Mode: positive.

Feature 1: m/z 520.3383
++, 5–30 % | 104.1065 [C5H14NO+]; 125.0003 [C2H6O4P+]; 166.0660 [C12H8N+]; 185.0777; 502.3234 [C26H49NO6P+ loss of H2O]; 520.3372 [C26H51NO7P+ precursor]
+++, > 30 % | 184.0725 [C5H15NO4P+]
-> lysophosphatidylcholine; LPC 18:2; C26H50NO7P; [M+H]+. Double-bond position and branching are not determined. RT 7.9 min.

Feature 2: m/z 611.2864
+, ≤ 5 % | 495.2668; 552.2625; 566.2832; 569.3101
++, 5–30 % | 421.2356; 465.2279 [C29H29N4O2+]; 466.2345; 494.2662; 537.2558; 539.2611; 551.2621 [C33H35N4O4+ loss of C2H4O2]; 565.2845 [C34H37N4O4+ loss of CH2O2]; 568.2991; 579.2561 [C34H35N4O5+ loss of CH4O]
+++, > 30 % | 538.2584 [C34H36NO5+ loss of CH3N3O]; 567.2960 [C34H39N4O4+ loss of CO2]; 611.2869 [C35H39N4O6+ precursor]
-> Likely formula C35H38N4O6 ([M+H]+, ion C35H39N4O6+). Class: Tetrapyrroles and derivatives. RT 8.3 min.

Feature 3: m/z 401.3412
++, 5–30 % | 95.0856 [C7H11+]; 105.0703 [C8H9+]; 107.0854 [C8H11+]; 109.1005 [C8H13+]; 119.0848 [C9H11+]; 121.0651 [C8H9O+]; 133.1003 [C10H13+]; 145.1004 [C11H13+]; 147.1159 [C11H15+]; 149.1328 [C11H17+]; 159.1156 [C12H15+]; 161.1316 [C12H17+]; 163.1107 [C11H15O+]; 173.1316 [C13H17+]; 175.1114 [C12H15O+]; 175.1480 [C13H19+]; 178.1295; 215.1421 [C15H19O+]; 229.1589 [C16H21O+]; 287.2708 [C21H35+]; 325.2878 [C24H37+ loss of C3H8O2]; 365.3179 [C27H41+ loss of 2 H2O]; 384.3334
+++, > 30 % | 97.0652 [C6H9O+]; 149.0953 [C10H13O+]; 177.1270 [C12H17O+]; 383.3305 [C27H43O+ loss of H2O]; 401.3415 [C27H45O2+ precursor]
-> Composition C27H45O2+; not identified further. Class: Steroids and steroid derivatives. RT 10.8 min.

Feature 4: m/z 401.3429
++, 5–30 % | 95.0860 [C7H11+]; 107.0859 [C8H11+]; 109.1010 [C8H13+]; 119.0856 [C9H11+]; 121.0646 [C8H9O+]; 125.0595 [C7H9O2+]; 133.1012 [C10H13+]; 145.1010 [C11H13+]; 147.1162 [C11H15+]; 159.1169 [C12H15+]; 161.1313 [C12H17+]; 163.1108 [C11H15O+]; 171.1163 [C13H15+]; 173.1313 [C13H17+]; 175.1121 [C12H15O+]; 175.1480 [C13H19+]; 178.1305; 215.1416 [C15H19O+]; 229.1577 [C16H21O+]; 271.2050 [C19H27O+]; 287.2719 [C21H35+]; 365.3198 [C27H41+ loss of 2 H2O]; 384.3329
+++, > 30 % | 97.0653 [C6H9O+]; 149.0957 [C10H13O+]; 177.1270 [C12H17O+]; 383.3300 [C27H43O+ loss of H2O]; 401.3409 [C27H45O2+ precursor]
-> Composition C27H45O2+; not identified further. Class: Steroids and steroid derivatives. RT 10.9 min.

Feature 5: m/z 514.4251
+, ≤ 5 % | 511.4365
++, 5–30 % | 469.4229; 470.4301 [C32H56NO+ loss of CO2]
+++, > 30 % | 468.4195 [C32H54NO+ loss of CH2O2]; 514.4249 [C33H56NO3+ precursor]
-> C33H56NO3+ fits the precursor and fragments; [M+H]+ of C33H55NO3. Structure not assigned. RT 10.4 min.

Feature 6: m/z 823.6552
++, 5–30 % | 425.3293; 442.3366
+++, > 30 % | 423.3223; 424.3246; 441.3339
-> Composition C54H88NaO4+; not identified further. Class: Steroids and steroid derivatives. RT 10.9 min.

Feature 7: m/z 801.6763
++, 5–30 % | 383.3305 [C27H43O+]; 384.3332; 402.3454
+++, > 30 % | 401.3424 [C27H45O2+]
-> Composition C54H89O4+; not identified further. Class: Steroids and steroid derivatives. RT 10.9 min.

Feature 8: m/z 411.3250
+, ≤ 5 % | 176.1129; 189.0904 [C12H13O2+]; 199.1091 [C14H15O+]
++, 5–30 % | 145.0989; 147.0798 [C10H11O+]; 158.0707; 174.0986; 175.1106 [C12H15O+]; 192.1099; 213.1276 [C15H17O+]; 215.1414 [C15H19O+]; 393.3148 [C28H41O+ loss of H2O]; 411.3233 [C28H43O2+ precursor]
+++, > 30 % | 173.0953 [C12H13O+]; 191.1059 [C12H15O2+]
-> Likely formula C28H42O2 ([M+H]+, ion C28H43O2+). Class: Steroids and steroid derivatives. RT 10.5 min.
Possible structures (probability): C=C(CCC(C)C1CCC2C3=C(CCC21C)C1(C)CCC(O)CC1=CC3=O)C(C)C as [M+H]+ (in silico): 0.18; Ergosterol peroxide, CC(C)C(C)C=CC(C)C1CCC2C1(C)CCC1C23C=CC2(CC(O)CCC12C)OO3 as [M+H-H2O]+: 0.13; something else: 0.69

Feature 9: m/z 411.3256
+, ≤ 5 % | 147.1143
++, 5–30 % | 145.1007 [C11H13+]; 147.0788 [C10H11O+]; 158.0694; 159.1155 [C12H15+]; 174.0997; 175.1121 [C12H15O+]; 176.1159; 192.1090; 201.1225; 213.1250 [C15H17O+]; 215.1431 [C15H19O+]; 227.1428 [C16H19O+]; 231.1360 [C15H19O2+]; 241.1590 [C17H21O+]; 393.3140 [C28H41O+ loss of H2O]; 394.3170; 411.3238 [C28H43O2+ precursor]
+++, > 30 % | 173.0952 [C12H13O+]; 191.1056 [C12H15O2+]
-> Composition C28H43O2+; not identified further. Class: Steroids and steroid derivatives. RT 10.5 min.

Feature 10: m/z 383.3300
+, ≤ 5 % | 105.0703 [C8H9+]; 147.0805 [C10H11O+]; 151.1477 [C11H19+]; 171.1147 [C13H15+]; 211.1465; 248.2449; 325.2896 [C24H37+ loss of C3H6O]
++, 5–30 % | 95.0854 [C7H11+]; 107.0845 [C8H11+]; 109.1013 [C8H13+]; 119.0851 [C9H11+]; 121.1016 [C9H13+]; 123.1160 [C9H15+]; 133.1006 [C10H13+]; 135.1163 [C10H15+]; 143.0848 [C11H11+]; 145.1008 [C11H13+]; 147.1155 [C11H15+]; 149.0956 [C10H13O+]; 149.1312 [C11H17+]; 157.1004 [C12H13+]; 159.1164 [C12H15+]; 161.0953 [C11H13O+]; 163.1104 [C11H15O+]; 163.1462 [C12H19+]; 175.1102 [C12H15O+]; 247.2402 [C18H31+]
+++, > 30 % | 383.3290 [C27H43O+ precursor]
-> Level 2: C27H42O | [M+H]+ | C1CC(=O)CC2=CC=C3C(CCC4(C)C3CCC4C(C)CCCC(C)C)C12C. RT 12.5 min.

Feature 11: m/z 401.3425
++, 5–30 % | 107.0855 [C8H11+]; 109.1008 [C8H13+]; 119.0856 [C9H11+]; 121.0643 [C8H9O+]; 121.1008 [C9H13+]; 125.0601 [C7H9O2+]; 133.1010 [C10H13+]; 135.1164 [C10H15+]; 145.0999 [C11H13+]; 147.1163 [C11H15+]; 159.1160 [C12H15+]; 161.1314 [C12H17+]; 163.1110 [C11H15O+]; 173.1315 [C13H17+]; 175.1114 [C12H15O+]; 175.1472 [C13H19+]; 178.1302; 207.2091 [C15H27+]; 215.1417 [C15H19O+]; 229.1587 [C16H21O+]; 287.2720 [C21H35+]; 365.3194 [C27H41+ loss of 2 H2O]; 384.3330
+++, > 30 % | 97.0650 [C6H9O+]; 149.0959 [C10H13O+]; 177.1270 [C12H17O+]; 383.3299 [C27H43O+ loss of H2O]; 401.3396 [C27H45O2+ precursor]
-> Composition C27H45O2+; not identified further. Class: Steroids and steroid derivatives. RT 10.9 min.

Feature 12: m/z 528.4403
+, ≤ 5 % | 481.4219; 484.4407
++, 5–30 % | 480.4188 [C33H54NO+ loss of CH4O2]; 483.4382; 526.4228
+++, > 30 % | 482.4350 [C33H56NO+ loss of CH2O2]; 528.4401 [C34H58NO3+ precursor]
-> Ion formula probably C34H58NO3+. RT 10.7 min.

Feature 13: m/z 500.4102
+, ≤ 5 % | 458.3303
++, 5–30 % | 455.4068; 456.4136 [C31H54NO+ loss of CO2]; 457.3282
+++, > 30 % | 454.4044 [C31H52NO+ loss of CH2O2]; 500.4099 [C32H54NO3+ precursor]
-> Best formula C32H53NO3 as [M+H]+; not identified further. RT 10.1 min.

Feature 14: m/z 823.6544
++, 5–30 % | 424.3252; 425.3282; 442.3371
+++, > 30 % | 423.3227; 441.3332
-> Composition C54H88NaO4+; not identified further. Class: Steroids and steroid derivatives. RT 10.9 min.

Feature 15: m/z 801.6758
+, ≤ 5 % | 177.1268 [C12H17O+]
++, 5–30 % | 383.3304 [C27H43O+]; 384.3334; 402.3447
+++, > 30 % | 401.3416 [C27H45O2+]
-> Composition C54H89O4+; not identified further. Class: Steroids and steroid derivatives. RT 10.9 min.

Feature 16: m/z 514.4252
+, ≤ 5 % | 470.4283
++, 5–30 % | 469.4231
+++, > 30 % | 468.4192 [C32H54NO+ loss of CH2O2]; 514.4248 [C33H56NO3+ precursor]
-> Formula C33H55NO3 ([M+H]+), rings plus double bonds: 7. No structure assigned. RT 10.4 min.

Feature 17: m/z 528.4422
+, ≤ 5 % | 484.4442
++, 5–30 % | 483.4393
+++, > 30 % | 482.4358 [C33H56NO+ loss of CH2O2]; 528.4410 [C34H58NO3+ precursor]
-> Ion formula probably C34H58NO3+. RT 10.8 min.

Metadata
Source given for the study: Homo sapiens
Instrument: maXis
Preparation in this study: Dust extracts analysed by reversed-phase LC on a Bruker maXis QTOF, positive mode data-dependent MS/MS, m/z 50-2000, 16 min gradient.
Project: Mattress Dust
MassIVE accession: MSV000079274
